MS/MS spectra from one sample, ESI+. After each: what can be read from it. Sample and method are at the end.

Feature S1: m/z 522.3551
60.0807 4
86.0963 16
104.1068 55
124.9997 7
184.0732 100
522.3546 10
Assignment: [M+H]+ of LPC 18:1, C26H52NO7P (rule-based lipid annotation). Eluted at 146 s. CE 35.

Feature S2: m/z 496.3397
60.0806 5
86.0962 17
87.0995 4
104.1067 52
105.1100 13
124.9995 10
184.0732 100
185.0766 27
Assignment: Fragments are those of a lysophosphatidylcholine. Mass fits LPC 16:0, C24H50NO7P, as [M+H]+. The spectrum gives chain length, not branching or attachment site. Eluted at 146 s. CE 35.

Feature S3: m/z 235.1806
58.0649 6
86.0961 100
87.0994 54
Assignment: Fragments: 86.0961 C5H12N+, 58.0649 C3H8N+. C14H23N2O+; most likely C14H22N2O as [M+H]+. No structure assigned. Class: Benzene and substituted derivatives. Estimated probability 0.99. Eluted at 146 s. CE 35.

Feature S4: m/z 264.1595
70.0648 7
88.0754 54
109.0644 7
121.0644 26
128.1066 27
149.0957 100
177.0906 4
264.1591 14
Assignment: The ion is C15H22NO3+. Class: Organooxygen compounds. Estimated probability 1.00. Eluted at 147 s. CE 35.

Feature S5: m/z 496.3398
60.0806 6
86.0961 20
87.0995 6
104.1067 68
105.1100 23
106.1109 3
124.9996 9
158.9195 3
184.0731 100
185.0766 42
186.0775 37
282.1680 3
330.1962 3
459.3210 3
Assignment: Fragment formulas: 184.0731 C5H15NO4P+, 124.9996 C2H6O4P+, 104.1067 C5H14NO+, 86.0961 C5H12N+, 60.0806 C3H10N+. [M+H]+ of LPC 16:0, C24H50NO7P (rule-based lipid annotation). Eluted at 147 s. CE 35.

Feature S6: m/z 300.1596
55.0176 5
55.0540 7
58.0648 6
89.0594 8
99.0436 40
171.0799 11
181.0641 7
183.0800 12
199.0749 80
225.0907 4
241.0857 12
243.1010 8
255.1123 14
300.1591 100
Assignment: The ion is C18H22NO3+. Class: Morphinans. Estimated probability 1.00. Eluted at 147 s. CE 35.

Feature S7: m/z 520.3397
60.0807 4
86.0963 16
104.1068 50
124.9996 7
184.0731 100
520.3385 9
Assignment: lysophosphatidylcholine; LPC 18:2; C26H50NO7P; [M+H]+. Eluted at 147 s. CE 35.

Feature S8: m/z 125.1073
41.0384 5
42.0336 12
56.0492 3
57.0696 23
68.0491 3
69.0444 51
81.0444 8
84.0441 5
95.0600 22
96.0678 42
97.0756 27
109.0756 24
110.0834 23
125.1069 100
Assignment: Fragments: 109.0756 C6H9N2+, 97.0756 C5H9N2+, 69.0444 C3H5N2+, 57.0696 C4H9+. The ion is C7H13N2+. Class: Azoles. Estimated probability 1.00. Eluted at 147 s. CE 35.

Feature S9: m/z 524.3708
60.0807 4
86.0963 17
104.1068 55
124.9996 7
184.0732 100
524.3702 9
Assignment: Lipid: LPC 18:0 (C26H54NO7P, [M+H]+). The spectrum gives chain length, not branching or attachment site. Eluted at 148 s. CE 35.

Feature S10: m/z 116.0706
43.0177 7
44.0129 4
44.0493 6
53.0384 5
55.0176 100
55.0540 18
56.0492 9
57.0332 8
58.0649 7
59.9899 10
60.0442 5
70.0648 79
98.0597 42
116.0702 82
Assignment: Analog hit: 1-(2-Hydroxyethyl)pyrrolidin-2-one | O=C1CCCN1CCO | [M+H]+ | delta -14.0157 | -CH2. So [M+H]+ of C5H9NO2. Reads as one CH2 fewer (demethylated form or lower homolog). Treat the relationship as a lead only. Eluted at 148 s. CE 35.

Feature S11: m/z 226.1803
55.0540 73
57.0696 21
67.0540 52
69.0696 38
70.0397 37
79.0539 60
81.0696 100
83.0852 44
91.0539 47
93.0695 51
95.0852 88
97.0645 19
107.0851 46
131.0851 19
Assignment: Fragments: 95.0852 C7H11+, 81.0696 C6H9+, 79.0539 C6H7+, 55.0540 C4H7+. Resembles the [M+H-H2O]+ spectrum of FA 13:1;O2 (m/z 227.1642); the precursor differs by +HN -O. That gives C13H24NO2+. The link is tentative. Eluted at 148 s. CE 35.

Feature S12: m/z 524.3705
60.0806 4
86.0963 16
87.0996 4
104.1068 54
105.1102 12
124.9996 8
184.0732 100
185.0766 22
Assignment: lysophosphatidylcholine; LPC 18:0; C26H54NO7P; [M+H]+. Branching and the place of the chain on the backbone are not determined. Eluted at 148 s. CE 35.

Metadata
Organism or sample type: Homo sapiens
Instrument: Thermo Orbitrap Fusion Lumos Tribrid
Material: bone marrow serum
Method: HILIC positive
Treatment: CD19 CAR T cell therapy
Time: day 28 after CAR T infusion
Clinical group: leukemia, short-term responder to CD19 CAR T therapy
This injection: outcome: Short term responders
Study: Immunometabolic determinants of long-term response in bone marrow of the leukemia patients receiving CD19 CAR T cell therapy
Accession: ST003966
